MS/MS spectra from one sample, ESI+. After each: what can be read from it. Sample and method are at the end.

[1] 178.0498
m/z 79.0543 3, 88.0215 3, 91.0547 2, 104.0494 41 (C7H6N+ (loss of C2H2O3)), 105.0338 2, 105.0699 2, 107.0495 3, 122.0599 3, 132.0444 14 (C8H6NO+ (loss of CH2O2)), 132.0806 5, 136.0393 18 (C7H6NO2+ (loss of C2H2O)), 136.0762 3, 150.0550 10 (C8H8NO2+ (loss of CO)), 160.0393 85 (C9H6NO2+ (loss of H2O)), 160.0752 5, 178.0497 100 (C9H8NO3+ (precursor))
Annotation: Composition C9H8NO3+; not identified further. Observed at 0.1 min.

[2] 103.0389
m/z 53.0390 12, 55.0545 2, 57.0338 59 (C3H5O+ (loss of CH2O2)), 57.0702 20, 58.0654 2, 58.0735 4, 59.0493 3, 60.0444 9, 61.0286 12 (C2H5O2+ (loss of C2H2O)), 61.0480 2, 71.0128 8 (C3H3O2+ (loss of CH4O)), 75.0441 55 (C3H7O2+ (loss of CO)), 77.0385 2, 85.0284 100 (C4H5O2+ (loss of H2O)), 85.0649 3, 86.0235 4, 86.0315 2, 86.0599 4, 88.0710 3, 95.0493 27, 103.0390 70 (C4H7O3+ (precursor))
Annotation: Likely formula C4H6O3 ([M+H]+, ion C4H7O3+). Observed at 0.1 min.
Chance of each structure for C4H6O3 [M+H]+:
  2-Oxobutyric acid, CCC(=O)C(=O)O 12%
  3-hydroxy-2-methoxyprop-2-enal, COC(C=O)=CO 10%
  Methyl pyruvate, COC(=O)C(C)=O 5%
  Acetoacetic acid, CC(=O)CC(=O)O 4%
  not listed 69%

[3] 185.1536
m/z 55.0182 14 (C3H3O+), 55.0546 88 (C4H7+), 57.0338 13 (C3H5O+), 57.0702 29 (C4H9+), 60.0446 11, 67.0544 27 (C5H7+), 69.0336 10 (C4H5O+), 69.0700 100 (C5H9+), 70.0652 27, 71.0493 21 (C4H7O+), 71.0856 16 (C5H11+), 72.0808 9, 73.0284 18 (C3H5O2+), 79.0543 32 (C6H7+), 81.0699 43 (C6H9+), 83.0491 21 (C5H7O+), 83.0855 59 (C6H11+), 84.0443 12, 85.0284 20 (C4H5O2+), 86.0964 29, 93.0699 45 (C7H9+ (loss of C4H12O2)), 95.0856 23 (C7H11+ (loss of C4H10O2)), 97.0648 23 (C6H9O+ (loss of C5H12O)), 97.1013 29 (C7H13+ (loss of C4H8O2)), 107.0855 31 (C8H11+ (loss of C3H10O2)), 109.1011 13 (C8H13+ (loss of C3H8O2)), 111.0805 14 (C7H11O+ (loss of C4H10O)), 121.1011 19 (C9H13+ (loss of C2H8O2)), 125.0960 12 (C8H13O+ (loss of C3H8O)), 139.0755 10, 139.1116 10 (C9H15O+ (loss of C2H6O)), 140.0707 12, 140.1071 12, 149.1326 24 (C11H17+ (loss of 2 H2O)), 167.1427 12 (C11H19O+ (loss of H2O)), 185.1526 22 (C11H21O2+ (precursor))
Annotation: Level 4: C11H21O2+. Observed at 0.1 min.

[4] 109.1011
m/z 53.0390 7 (C4H5+ (loss of C4H8)), 55.0545 9 (C4H7+ (loss of C4H6)), 65.0388 4 (C5H5+ (loss of C3H8)), 67.0544 100 (C5H7+ (loss of C3H6)), 67.9350 22, 69.0699 4, 79.0543 9 (C6H7+ (loss of C2H6)), 81.0335 21, 81.0699 28 (C6H9+ (loss of C2H4)), 107.0853 2, 109.1012 46 (C8H13+ (precursor))
Annotation: Composition C8H13+; not identified further. Observed at 0.0 min.

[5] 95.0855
m/z 53.0389 4 (C4H5+ (loss of C3H6)), 55.0546 31 (C4H7+ (loss of C3H4)), 65.0388 6 (C5H5+ (loss of C2H6)), 67.0544 100 (C5H7+ (loss of C2H4)), 91.0542 3, 93.0699 15, 95.0855 87 (C7H11+ (precursor))
Annotation: Composition C7H11+; not identified further. Possibly formed in the source. Observed at 0.0 min.

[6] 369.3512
m/z 55.0545 15 (C4H7+), 57.0702 16 (C4H9+), 67.0543 25 (C5H7+), 69.0699 21 (C5H9+), 71.0855 11 (C5H11+), 79.0542 14 (C6H7+), 81.0698 48 (C6H9+), 83.0854 19 (C6H11+), 91.0541 14 (C7H7+), 93.0698 24 (C7H9+), 95.0854 51 (C7H11+), 97.1012 11 (C7H13+), 105.0698 28 (C8H9+), 107.0855 21 (C8H11+), 109.1011 42 (C8H13+), 111.1168 5 (C8H15+), 119.0855 23 (C9H11+), 121.1011 17 (C9H13+), 123.1167 15 (C9H15+), 133.1011 19 (C10H13+), 135.1167 33 (C10H15+), 145.1012 5 (C11H13+), 147.1167 56 (C11H15+), 149.1323 14 (C11H17+), 159.1167 5 (C12H15+), 161.1323 39 (C12H17+), 175.1480 14 (C13H19+), 189.1639 7 (C14H21+), 201.1637 5 (C15H21+), 203.1792 6 (C15H23+), 215.1794 9 (C16H23+), 233.2263 5 (C17H29+), 243.2105 8 (C18H27+), 259.2418 6 (C19H31+), 287.2732 5 (C21H35+ (loss of C6H10)), 369.3509 100 (C27H45+ (precursor))
Annotation: Composition C27H45+; not identified further. Observed at 0.0 min.

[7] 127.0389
m/z 53.0390 11 (C4H5+ (loss of C2H2O3)), 54.0342 2, 55.0181 5 (C3H3O+ (loss of C3H4O2)), 55.0546 6 (C4H7+ (loss of C2O3)), 56.0498 7, 57.0339 7 (C3H5O+ (loss of C3H2O2)), 57.0702 13, 59.0493 2, 67.0544 20, 67.9349 3, 69.0335 4 (C4H5O+ (loss of C2H2O2)), 69.0700 1, 71.0126 3 (C3H3O2+ (loss of C3H4O)), 71.0492 11 (C4H7O+ (loss of C2O2)), 79.0542 6, 81.0335 28 (C5H5O+ (loss of CH2O2)), 81.0445 4, 81.0699 22, 82.0288 5, 82.0651 4, 83.0492 2 (C5H7O+ (loss of CO2)), 84.0443 7, 85.0284 6 (C4H5O2+ (loss of C2H2O)), 85.0397 2, 85.0648 7, 86.0964 2, 99.0440 6 (C5H7O2+ (loss of CO)), 99.0548 4, 99.0919 3, 109.0284 19 (C6H5O2+ (loss of H2O)), 109.0394 5, 109.0649 4, 109.1011 7, 110.0236 17, 110.0601 2, 127.0391 100 (C6H7O3+ (precursor))
Annotation: Composition C6H7O3+; not identified further. Observed at 0.0 min.

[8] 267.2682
m/z 55.0546 38 (C4H7+), 57.0338 5 (C3H5O+), 57.0702 96 (C4H9+), 67.0544 72 (C5H7+), 69.0700 37 (C5H9+), 71.0492 9 (C4H7O+), 71.0856 51 (C5H11+), 79.0543 18 (C6H7+), 81.0334 3, 81.0699 88 (C6H9+), 83.0491 5 (C5H7O+), 83.0855 28 (C6H11+), 85.0648 8 (C5H9O+), 85.1012 29 (C6H13+), 91.0541 9, 93.0698 16 (C7H9+), 95.0492 7, 95.0855 100 (C7H11+), 97.0649 6 (C6H9O+), 97.1012 28 (C7H13+), 99.0804 6 (C6H11O+), 105.0700 11, 107.0855 10 (C8H11+), 109.0647 5, 109.1012 45 (C8H13+), 111.1168 7 (C8H15+), 119.0855 10, 121.1017 9 (C9H13+), 123.0801 5, 123.1168 15 (C9H15+), 133.1015 7, 135.1171 4, 137.1326 3, 147.1167 7, 249.1843 15, 267.2672 6 (C18H35O+ (precursor))
Annotation: Composition C18H35O+; not identified further. Observed at 0.1 min.

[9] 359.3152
m/z 55.0546 19 (C4H7+), 57.0337 9 (C3H5O+), 57.0702 100 (C4H9+), 67.0544 32 (C5H7+), 69.0700 25 (C5H9+), 71.0856 60 (C5H11+), 79.0543 7 (C6H7+), 81.0699 49 (C6H9+), 83.0855 22 (C6H11+), 85.1012 33 (C6H13+), 91.0545 2, 93.0698 8 (C7H9+), 95.0855 64 (C7H11+), 97.0651 2, 97.1012 26 (C7H13+), 105.0698 4, 107.0856 3, 109.1012 38 (C8H13+), 111.1168 15 (C8H15+), 119.0854 3, 121.1011 7 (C9H13+), 123.1167 18 (C9H15+), 135.1168 2, 137.1326 9 (C10H17+), 249.2536 2, 267.2687 23 (C18H35O+ (loss of C3H8O3)), 285.2789 7 (C18H37O2+ (loss of C3H6O2)), 341.3048 76 (C21H41O3+ (loss of H2O))
Annotation: Likely formula C21H42O4 ([M+H]+, ion C21H43O4+). Likely class: Glycerolipids. Observed at 0.1 min.

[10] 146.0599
m/z 90.0338 2 (C6H4N+ (loss of C3H4O)), 91.0542 12 (C7H7+ (loss of C2HNO)), 100.0212 1, 100.0756 2, 103.0539 1, 117.0572 2, 118.0651 34 (C8H8N+ (loss of CO)), 128.0495 33 (C9H6N+ (loss of H2O)), 146.0600 100 (C9H8NO+ (precursor))
Annotation: Composition C9H8NO+; not identified further. Observed at 0.1 min.

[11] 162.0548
m/z 56.0496 1, 74.0599 1, 79.0542 2 (C6H7+ (loss of C3HNO2)), 84.0444 7, 88.0391 1, 89.0382 2 (C7H5+ (loss of C2H3NO2)), 91.0540 2 (C7H7+ (loss of C2HNO2)), 105.0697 1, 106.0652 5 (C7H8N+ (loss of C2O2)), 107.0492 2 (C7H7O+ (loss of C2HNO)), 116.0494 16 (C8H6N+ (loss of CH2O2)), 116.0704 3, 116.9719 1, 118.0650 2 (C8H8N+ (loss of CO2)), 119.0490 1, 120.0442 1, 120.0804 1, 130.0498 1, 133.0521 1, 134.0600 20 (C8H8NO+ (loss of CO)), 134.0813 1, 134.0963 1, 144.0444 15 (C9H6NO+ (loss of H2O)), 162.0548 100 (C9H8NO2+ (precursor))
Annotation: Likely formula C9H7NO2 ([M+H]+, ion C9H8NO2+). Likely class: Quinolines and derivatives. Observed at 0.1 min.
Chance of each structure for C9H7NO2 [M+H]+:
  Quinoline-4,8-diol, Oc1ccnc2c(O)cccc12 6%
  quinoline-2,6-diol, Oc1ccc2nc(O)ccc2c1 5%
  1,5-isoquinolinediol, O=c1[nH]ccc2c(O)cccc12 4%
  4,6-Dihydroxyquinoline, O=c1cc[nH]c2ccc(O)cc12 4%
  not listed 81%

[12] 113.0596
m/z 53.0025 5 (C3HO+ (loss of C3H8O)), 57.0337 4 (C3H5O+ (loss of C3H4O)), 67.0544 12 (C5H7+ (loss of CH2O2)), 68.0497 4, 69.0336 100 (C4H5O+ (loss of C2H4O)), 70.0288 49, 70.0652 3, 71.0491 5 (C4H7O+ (loss of C2H2O)), 95.0131 2, 95.0240 4, 95.0490 3, 95.0856 7, 96.0080 32, 96.0446 2, 113.0597 98 (C6H9O2+ (precursor))
Annotation: Composition C6H9O2+; not identified further. Likely class: Carboxylic acids and derivatives. Observed at 0.0 min.
Chance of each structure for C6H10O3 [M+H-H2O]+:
  (Hydroxyethyl)methacrylate, C=C(C)C(=O)OCCO 30%
  not listed 70%

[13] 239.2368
m/z 53.0026 4, 55.0546 25 (C4H7+), 57.0338 3, 57.0702 100 (C4H9+), 61.0109 3, 67.0543 56 (C5H7+), 69.0700 27 (C5H9+), 70.0652 3, 71.0492 5 (C4H7O+), 71.0856 57 (C5H11+), 79.0543 8 (C6H7+), 81.0699 58 (C6H9+), 83.0492 3, 83.0855 28 (C6H11+), 85.0647 5 (C5H9O+), 85.1012 26 (C6H13+), 89.0596 2, 91.0542 4, 93.0698 6 (C7H9+), 95.0855 89 (C7H11+), 97.0650 2, 97.1012 12 (C7H13+), 99.0807 3, 105.0697 4, 107.0854 3, 109.1012 32 (C8H13+), 111.1168 3, 119.0853 4, 121.1014 3, 123.1167 11 (C9H15+), 133.1017 3, 137.1328 3, 177.0117 6, 179.0071 4, 203.1807 2, 239.2366 4 (C16H31O+ (precursor))
Annotation: Composition C16H31O+; not identified further. Observed at 0.1 min.

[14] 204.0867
m/z 56.0497 5 (C3H6N+), 60.0447 10 (C2H6NO+), 61.0286 3 (C2H5O2+), 68.0496 2 (C4H6N+), 69.0336 7 (C4H5O+), 70.0652 3 (C4H8N+), 72.9369 2, 80.0494 3 (C5H6N+), 81.0334 7 (C5H5O+), 84.0444 74 (C4H6NO+), 85.0283 2 (C4H5O2+), 91.0542 7, 96.0444 24 (C5H6NO+), 97.0283 10 (C5H5O2+), 98.0601 19 (C5H8NO+), 99.0441 2 (C5H7O2+), 105.0697 5, 108.0447 3 (C6H6NO+ (loss of C2H8O4)), 109.0283 6 (C6H5O2+ (loss of C2H9NO3)), 113.9638 5, 116.0700 2, 120.0805 2, 126.0550 76 (C6H8NO2+ (loss of C2H6O3)), 127.0388 5 (C6H7O3+ (loss of C2H7NO2)), 130.0650 2, 138.0550 100 (C7H8NO2+ (loss of CH6O3)), 144.0655 36 (C6H10NO3+ (loss of C2H4O2)), 158.0602 5, 162.0546 2, 162.0750 3, 168.0653 14 (C8H10NO3+ (loss of 2 H2O)), 176.0701 2, 186.0764 9 (C8H12NO4+ (loss of H2O)), 204.0865 11 (C8H14NO5+ (precursor))
Annotation: [M+H-H2O]+, C8H15NO6, CC(O)=NC1C(O)OC(CO)C(O)C1O, N-acetylglucosamine [level 2] The spectrum does not separate it from N-Acetyl-D-Mannosamine (CC(=O)NC(C=O)C(O)C(O)C(O)CO). (Organooxygen compounds). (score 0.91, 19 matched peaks). Observed at 0.1 min.

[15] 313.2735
m/z 53.0025 3 (C3HO+), 55.0546 16 (C4H7+), 57.0338 17 (C3H5O+), 57.0702 63 (C4H9+), 67.0543 18 (C5H7+), 69.0700 19 (C5H9+), 70.0648 1, 71.0856 36 (C5H11+), 79.0542 5 (C6H7+), 81.0700 27 (C6H9+), 83.0855 16 (C6H11+), 85.0646 1, 85.1012 17 (C6H13+), 86.0965 2, 89.0596 4, 91.0543 6 (C7H7+), 93.0699 6 (C7H9+), 95.0855 32 (C7H11+), 97.0647 3 (C6H9O+), 97.1013 10 (C7H13+), 103.0752 3 (C5H11O2+), 105.0698 4 (C8H9+), 107.0856 4 (C8H11+), 109.1013 16 (C8H13+), 111.1168 3 (C8H15+), 119.0855 3 (C9H11+), 121.1011 4 (C9H13+), 123.1167 7 (C9H15+), 133.1013 3 (C10H13+), 137.1325 4 (C10H17+), 145.1011 1, 149.1324 1, 239.2373 4 (C16H31O+ (loss of C3H6O2)), 257.2470 5 (C16H33O2+ (loss of C3H4O)), 277.2158 3, 313.2739 100 (C19H37O3+ (precursor))
Annotation: Composition C19H37O3+; not identified further. Likely class: Glycerolipids. Observed at 0.1 min.

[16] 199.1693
m/z 55.0182 10 (C3H3O+), 55.0546 90 (C4H7+), 57.0338 16 (C3H5O+), 57.0702 37 (C4H9+), 67.0544 34 (C5H7+), 69.0700 100 (C5H9+), 70.0652 23, 71.0491 18 (C4H7O+), 71.0856 17 (C5H11+), 72.0808 14, 74.0964 25, 79.0542 32 (C6H7+), 81.0699 45 (C6H9+), 83.0491 22 (C5H7O+), 83.0855 59 (C6H11+), 84.0444 12, 85.0647 14 (C5H9O+), 86.0962 11, 93.0699 36 (C7H9+), 95.0495 10 (C6H7O+), 95.0855 33 (C7H11+), 97.0648 20 (C6H9O+), 97.1012 40 (C7H13+), 100.0756 10, 107.0855 34 (C8H11+ (loss of C4H12O2)), 109.1011 16 (C8H13+ (loss of C4H10O2)), 111.0441 8, 111.0805 11 (C7H11O+ (loss of C5H12O)), 111.1166 8 (C8H15+ (loss of C4H8O2)), 121.1010 25 (C9H13+ (loss of C3H10O2)), 135.1165 14 (C10H15+ (loss of C2H8O2)), 140.0465 12, 153.1021 11, 163.1482 21 (C12H19+ (loss of 2 H2O)), 181.1584 12 (C12H21O+ (loss of H2O)), 199.1694 19 (C12H23O2+ (precursor))
Annotation: The ion is best explained as C12H23O2+. Observed at 0.1 min.

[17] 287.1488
m/z 55.0545 3, 57.0701 3, 67.0544 4, 69.0336 17 (C4H5O+), 81.0699 4, 91.0544 3, 93.0699 4, 95.0854 4, 105.0697 5 (C8H9+), 107.0856 3, 109.1011 3, 113.0597 100 (C6H9O2+), 119.0856 3, 121.1012 2, 129.0102 2, 131.0858 3, 133.1013 3, 135.1173 2, 139.0059 3, 145.1014 2, 171.1173 2, 174.9621 3, 269.1909 3
Annotation: Likely formula C14H22O6 ([M+H]+, ion C14H23O6+). Likely class: Carboxylic acids and derivatives. Observed at 0.1 min.
Chance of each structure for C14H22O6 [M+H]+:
  C=C(C)C(=O)OCCOCCOCCOC(=O)C(=C)C 55%
  not listed 45%

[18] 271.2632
m/z 55.0546 34 (C4H7+), 57.0702 72 (C4H9+), 67.0544 28 (C5H7+), 69.0700 46 (C5H9+), 71.0492 10 (C4H7O+), 71.0855 24 (C5H11+), 73.0647 6 (C4H9O+), 79.0544 9 (C6H7+), 81.0699 36 (C6H9+), 83.0492 5 (C5H7O+), 83.0855 26 (C6H11+), 85.1013 13 (C6H13+), 89.0596 8, 91.0542 9, 93.0701 16 (C7H9+), 95.0856 44 (C7H11+), 97.0648 7 (C6H9O+), 97.1012 20 (C7H13+), 103.0756 19 (C5H11O2+), 105.0700 12, 107.0856 13 (C8H11+), 109.1013 21 (C8H13+), 117.0910 11 (C6H13O2+), 119.0855 10, 121.1009 12 (C9H13+), 123.1169 9 (C9H15+), 133.1009 10, 135.1172 10 (C10H15+), 145.1013 8, 147.1172 9, 161.1328 6, 217.1957 9, 225.2220 7 (C15H29O+ (loss of C2H6O)), 235.2064 8, 253.1951 9, 271.2640 100 (C17H35O2+ (precursor))
Annotation: Likely formula C17H34O2 ([M+H]+, ion C17H35O2+). Likely class: Fatty Acyls. Observed at 0.1 min.

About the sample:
Species: Mus musculus
Acquired on: Q Exactive
Study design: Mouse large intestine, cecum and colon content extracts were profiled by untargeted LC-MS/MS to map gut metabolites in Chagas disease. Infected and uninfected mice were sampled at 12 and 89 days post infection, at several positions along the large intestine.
This injection: method: reverse phase C8, positive ESI, Q Exactive Plus, ddMS2; setting: 2.5 cm from anus; treatment: uninfected control; time: 89 days post infection; material: large intestine tissue; health: healthy
Title: Mice GIMap Large-Intestine Positive
